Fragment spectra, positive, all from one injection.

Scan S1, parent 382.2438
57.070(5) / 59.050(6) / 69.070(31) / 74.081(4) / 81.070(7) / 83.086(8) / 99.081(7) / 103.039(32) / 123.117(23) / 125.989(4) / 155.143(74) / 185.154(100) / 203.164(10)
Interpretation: Ion C17H36NO8+, likely [M+NH4]+ of C17H32O8; structure open. Confidence 0.94. Observed at 20 s.

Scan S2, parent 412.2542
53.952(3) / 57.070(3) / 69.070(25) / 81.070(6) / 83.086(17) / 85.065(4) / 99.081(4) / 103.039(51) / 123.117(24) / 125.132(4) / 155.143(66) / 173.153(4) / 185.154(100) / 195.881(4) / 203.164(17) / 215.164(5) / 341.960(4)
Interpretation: Ion C18H38NO9+, likely [M+NH4]+ of C18H34O9; structure open. Confidence 0.95. Observed at 21 s.

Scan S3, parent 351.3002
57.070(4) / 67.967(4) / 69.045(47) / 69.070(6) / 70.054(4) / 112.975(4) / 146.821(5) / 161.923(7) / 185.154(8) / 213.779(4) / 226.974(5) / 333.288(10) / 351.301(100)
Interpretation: The ion is C21H39N2O2+. Confidence 0.99. Observed at 147 s.

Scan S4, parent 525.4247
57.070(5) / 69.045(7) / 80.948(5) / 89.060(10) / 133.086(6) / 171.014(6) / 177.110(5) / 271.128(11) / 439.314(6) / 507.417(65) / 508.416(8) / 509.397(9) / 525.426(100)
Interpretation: Best formula C30H56N2O5 as [M+H]+; not identified further. Observed at 152 s.

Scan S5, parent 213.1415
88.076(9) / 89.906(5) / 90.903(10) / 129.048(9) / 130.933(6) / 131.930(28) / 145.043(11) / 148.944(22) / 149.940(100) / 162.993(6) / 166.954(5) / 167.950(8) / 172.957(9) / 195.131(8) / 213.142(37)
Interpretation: Unknown. Observed at 154 s.

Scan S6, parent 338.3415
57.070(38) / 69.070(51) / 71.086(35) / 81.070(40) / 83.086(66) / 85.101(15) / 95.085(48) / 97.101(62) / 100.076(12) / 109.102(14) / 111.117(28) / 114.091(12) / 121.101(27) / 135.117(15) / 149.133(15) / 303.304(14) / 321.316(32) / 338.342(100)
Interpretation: The ion is C22H44NO+. Class: Fatty Acyls. Confidence 1.00. Observed at 160 s.

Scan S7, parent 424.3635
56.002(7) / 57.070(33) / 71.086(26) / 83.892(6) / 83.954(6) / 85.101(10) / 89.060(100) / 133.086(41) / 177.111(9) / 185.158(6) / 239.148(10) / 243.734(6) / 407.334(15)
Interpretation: Assigned ions: 239.148 C10H23O6+, 85.101 C6H13+, 71.086 C5H11+, 57.070 C4H9+. [M+NH4]+ of C22H46O6: Laureth-5, CCCCCCCCCCCCOCCOCCOCCOCCOCCO, or an isomer much like it. Class: Organooxygen compounds. Confidence 0.92. Observed at 161 s.
Candidates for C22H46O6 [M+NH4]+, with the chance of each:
- Laureth-5, CCCCCCCCCCCCOCCOCCOCCOCCOCCO, p=48%
- CCCCCC(C)CCCCCOCCOCCOCCOCCOCCO, p=7%
- CCCCCCCCC(C)CCOCCOCCOCCOCCOCCO, p=6%
- CCCCCCC(C)CCCCOCCOCCOCCOCCOCCO, p=3%
- none of these, p=36%

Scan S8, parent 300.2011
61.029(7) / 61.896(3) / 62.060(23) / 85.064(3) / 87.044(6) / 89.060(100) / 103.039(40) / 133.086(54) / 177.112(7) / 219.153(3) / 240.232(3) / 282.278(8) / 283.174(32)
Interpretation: The ion is C12H30NO7+. Confidence 1.00. Observed at 161 s.

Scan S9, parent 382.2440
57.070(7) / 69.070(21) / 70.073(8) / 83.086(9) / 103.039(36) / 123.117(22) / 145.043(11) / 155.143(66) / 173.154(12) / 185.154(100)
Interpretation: Ion C17H36NO8+, likely [M+NH4]+ of C17H32O8; structure open. Confidence 0.93. Observed at 164 s.

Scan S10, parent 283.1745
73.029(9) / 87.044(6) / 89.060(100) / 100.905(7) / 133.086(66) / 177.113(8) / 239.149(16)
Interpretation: Fragments: 239.149 C10H23O6+, 177.113 C8H17O4+, 133.086 C6H13O3+, 89.060 C4H9O2+, 87.044 C4H7O2+. Level 2: Hexaethylene glycol | C12H26O7 | [M+H]+ | OCCOCCOCCOCCOCCOCCO. Belongs to Organooxygen compounds. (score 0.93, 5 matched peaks). Observed at 341 s.

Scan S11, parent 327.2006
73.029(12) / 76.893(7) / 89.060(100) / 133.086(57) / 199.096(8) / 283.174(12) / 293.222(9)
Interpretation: Assigned ions: 283.174 C12H27O7+, 133.086 C6H13O3+, 89.060 C4H9O2+, 73.029 C3H5O2+. C14H30O8, seen as [M+H]+; assigned to heptaethylene glycol, OCCOCCOCCOCCOCCOCCOCCO. Class: Organooxygen compounds. Confidence 0.97. Observed at 342 s.
Candidates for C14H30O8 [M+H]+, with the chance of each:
- heptaethylene glycol, OCCOCCOCCOCCOCCOCCOCCO, p=97%
- none of these, p=3%

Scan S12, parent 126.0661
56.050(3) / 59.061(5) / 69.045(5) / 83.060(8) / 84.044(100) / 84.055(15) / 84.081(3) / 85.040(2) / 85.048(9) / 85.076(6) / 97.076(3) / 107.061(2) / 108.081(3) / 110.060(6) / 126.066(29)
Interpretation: Ion C5H8N3O+, likely [M+H]+ of C5H7N3O; structure open. Confidence 0.90. Observed at 348 s.
Candidates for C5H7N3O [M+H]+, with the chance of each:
- 2-amino-4-hydroxy-6-methylpyrimidine, Cc1cc(O)nc(N)n1, p=48%
- none of these, p=52%

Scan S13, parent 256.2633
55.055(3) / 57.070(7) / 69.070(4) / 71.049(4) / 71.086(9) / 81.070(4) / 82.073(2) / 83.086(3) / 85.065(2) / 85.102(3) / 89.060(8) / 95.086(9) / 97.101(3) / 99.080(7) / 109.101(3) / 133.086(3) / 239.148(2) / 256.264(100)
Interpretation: Assigned ions: 99.080 C6H11O+, 95.086 C7H11+, 81.070 C6H9+, 71.086 C5H11+, 69.070 C5H9+, 57.070 C4H9+. The ion is C16H34NO+. Confidence 0.99. Observed at 620 s.

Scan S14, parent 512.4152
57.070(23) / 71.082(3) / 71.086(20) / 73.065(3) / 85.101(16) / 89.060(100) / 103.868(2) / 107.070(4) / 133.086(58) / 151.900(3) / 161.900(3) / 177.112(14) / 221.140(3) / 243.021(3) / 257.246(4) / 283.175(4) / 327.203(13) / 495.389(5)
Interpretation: Ion C26H58NO8+, likely [M+NH4]+ of C26H54O8; structure open. Class: Organooxygen compounds. Confidence 0.95. Observed at 640 s.
Candidates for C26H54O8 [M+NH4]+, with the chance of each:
- Dodecylheptaglycol, CCCCCCCCCCCCOCCOCCOCCOCCOCCOCCOCCO, p=51%
- none of these, p=49%

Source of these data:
MS platform: Q Exactive
Method: Kinetex 1.7 um C18
Run type: blank
Data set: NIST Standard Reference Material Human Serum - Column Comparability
Keywords: GNPS, NIST, Serum, Chromatography
